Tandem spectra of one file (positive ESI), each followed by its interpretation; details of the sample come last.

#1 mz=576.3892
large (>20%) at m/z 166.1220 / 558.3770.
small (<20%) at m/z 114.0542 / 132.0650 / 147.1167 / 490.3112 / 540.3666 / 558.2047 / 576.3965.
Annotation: Ion formula probably C33H54NO7+. Estimated probability 0.76. Retention time: 6.0 min.
Peak formulas, by exact mass: 114.0542: C5H8NO2+; 132.0650: C5H10NO3+; 166.1220: C10H16NO+; 540.3666: C33H50NO5+ (2 H2O lost); 558.3770: C33H52NO6+ (H2O lost)

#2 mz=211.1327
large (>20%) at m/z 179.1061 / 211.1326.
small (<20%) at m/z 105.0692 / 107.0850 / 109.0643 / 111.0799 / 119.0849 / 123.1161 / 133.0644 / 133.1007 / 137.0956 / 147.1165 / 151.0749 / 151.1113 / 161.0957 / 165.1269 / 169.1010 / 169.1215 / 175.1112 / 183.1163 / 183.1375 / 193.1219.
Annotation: Ion formula C12H19O3+; adduct and structure open. Estimated probability 1.00. Retention time: 6.5 min.
Peak formulas, by exact mass: 105.0692: C8H9+ (C4H10O3 lost); 107.0850: C8H11+ (C4H8O3 lost); 109.0643: C7H9O+ (C5H10O2 lost); 111.0799: C7H11O+ (C5H8O2 lost); 119.0849: C9H11+ (C3H8O3 lost); 123.1161: C9H15+ (C3H4O3 lost); 133.0644: C9H9O+ (C3H10O2 lost); 133.1007: C10H13+ (C2H6O3 lost); 137.0956: C9H13O+ (C3H6O2 lost); 147.1165: C11H15+ (CH2O2 + H2O lost); 151.0749: C9H11O2+ (C3H8O lost); 151.1113: C10H15O+ (C2H4O2 lost); 161.0957: C11H13O+ (CH6O2 lost); 165.1269: C11H17O+ (CH2O2 lost); 169.1215: C10H17O2+ (C2H2O lost); 175.1112: C12H15O+ (2 H2O lost); 179.1061: C11H15O2+ (CH4O lost); 183.1375: C11H19O2+ (CO lost); 193.1219: C12H17O2+ (H2O lost); 211.1326: C12H19O3+ precursor

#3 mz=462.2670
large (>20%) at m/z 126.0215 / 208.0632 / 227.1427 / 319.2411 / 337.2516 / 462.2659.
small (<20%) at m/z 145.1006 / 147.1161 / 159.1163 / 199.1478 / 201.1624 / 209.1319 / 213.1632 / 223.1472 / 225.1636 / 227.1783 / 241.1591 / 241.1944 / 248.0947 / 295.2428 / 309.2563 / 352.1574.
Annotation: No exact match. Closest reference: Taurodeoxycholic acid, CC(CCC(=O)NCCS(=O)(=O)O)C1CCC2C3CCC4CC(O)CCC4(C)C3CC(O)C12C ([M+H-2H2O]+ 464.2829), shifted by -2.0157 (-H2). 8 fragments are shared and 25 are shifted. Ion formula C26H40NO4S+. The formula is firmer than the structure. Retention time: 6.2 min.
Peak formulas, by exact mass: 126.0215: C2H8NO3S+; 145.1006: C11H13+; 147.1161: C11H15+; 159.1163: C12H15+; 199.1478: C15H19+; 201.1624: C15H21+; 208.0632: C7H14NO4S+; 209.1319: C16H17+; 213.1632: C16H21+; 223.1472: C17H19+; 225.1636: C17H21+; 227.1427: C16H19O+; 227.1783: C17H23+; 241.1944: C18H25+; 248.0947: C10H18NO4S+; 319.2411: C24H31+ (C2H9NO4S lost); 337.2516: C24H33O+ (C2H7NO3S lost); 462.2659: C26H40NO4S+ precursor

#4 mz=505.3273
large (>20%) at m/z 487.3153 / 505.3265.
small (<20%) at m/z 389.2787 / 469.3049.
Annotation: Ion formula C28H45N2O6+; adduct and structure open. Estimated probability 0.97. Retention time: 6.2 min.
Peak formulas, by exact mass: 389.2787: C23H37N2O3+ (C5H8O3 lost); 469.3049: C28H41N2O4+ (2 H2O lost); 487.3153: C28H43N2O5+ (H2O lost); 505.3265: C28H45N2O6+ precursor

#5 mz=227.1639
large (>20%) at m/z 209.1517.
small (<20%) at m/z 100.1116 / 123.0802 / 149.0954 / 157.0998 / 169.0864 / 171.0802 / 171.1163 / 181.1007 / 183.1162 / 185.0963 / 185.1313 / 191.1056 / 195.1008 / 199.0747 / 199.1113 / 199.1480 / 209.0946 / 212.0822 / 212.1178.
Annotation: Ion formula C13H23O3+; adduct and structure open. Estimated probability 0.92. Retention time: 6.3 min.
Peak formulas, by exact mass: 123.0802: C8H11O+ (C5H12O2 lost); 149.0954: C10H13O+ (C3H10O2 lost); 157.0998: C12H13+ (CH10O3 lost); 209.1517: C13H21O2+ (H2O lost)

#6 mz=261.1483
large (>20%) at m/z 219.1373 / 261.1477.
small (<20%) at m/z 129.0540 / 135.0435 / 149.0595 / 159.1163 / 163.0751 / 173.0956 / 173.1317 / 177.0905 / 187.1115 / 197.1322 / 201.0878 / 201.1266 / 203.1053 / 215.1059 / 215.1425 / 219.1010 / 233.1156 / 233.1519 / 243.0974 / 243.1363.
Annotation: Ion formula C16H21O3+; adduct and structure open. Estimated probability 1.00. Retention time: 6.0 min.
Peak formulas, by exact mass: 129.0540: C6H9O3+ (C10H12 lost); 135.0435: C8H7O2+ (C8H14O lost); 149.0595: C9H9O2+ (C7H12O lost); 159.1163: C12H15+ (C4H6O3 lost); 163.0751: C10H11O2+ (C6H10O lost); 173.0956: C12H13O+ (C4H8O2 lost); 173.1317: C13H17+ (C3H4O3 lost); 177.0905: C11H13O2+ (C5H8O lost); 187.1115: C13H15O+ (C3H6O2 lost); 197.1322: C15H17+ (CH2O2 + H2O lost); 201.1266: C14H17O+ (C2H4O2 lost); 203.1053: C13H15O2+ (C3H6O lost); 215.1059: C14H15O2+ (C2H6O lost); 215.1425: C15H19O+ (CH2O2 lost); 219.1010: C13H15O3+ (C3H6 lost); 219.1373: C14H19O2+ (C2H2O lost); 233.1156: C14H17O3+ (C2H4 lost); 233.1519: C15H21O2+ (CO lost); 243.1363: C16H19O2+ (H2O lost); 261.1477: C16H21O3+ precursor

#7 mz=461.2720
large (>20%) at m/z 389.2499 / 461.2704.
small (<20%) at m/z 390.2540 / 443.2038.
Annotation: Likely formula C21H42O9 ([M+Na]+, ion C21H42NaO9+). Estimated probability 0.97. Retention time: 6.5 min.
Peak formulas, by exact mass: 389.2499: C18H38NaO7+ (C3H4O2 lost); 461.2704: C21H42NaO9+ precursor
Candidates for C21H42O9 [M+Na]+, with the chance of each: CCCCCCOCCOCCOCCOCCOCCOCCOCCC(=O)O 45%; other 55%

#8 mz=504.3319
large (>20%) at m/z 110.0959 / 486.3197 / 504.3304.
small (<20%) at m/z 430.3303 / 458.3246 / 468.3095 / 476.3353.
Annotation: Likely formula C29H45NO6 ([M+H]+, ion C29H46NO6+). Estimated probability 0.92. Retention time: 6.2 min.
Peak formulas, by exact mass: 110.0959: C7H12N+; 430.3303: C27H44NO3+ (C2H2O3 lost); 476.3353: C28H46NO5+ (CO lost); 486.3197: C29H44NO5+ (H2O lost); 504.3304: C29H46NO6+ precursor

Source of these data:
Source given for the study: environmental samples
MS platform: LTQ Orbitrap Elite
Sample: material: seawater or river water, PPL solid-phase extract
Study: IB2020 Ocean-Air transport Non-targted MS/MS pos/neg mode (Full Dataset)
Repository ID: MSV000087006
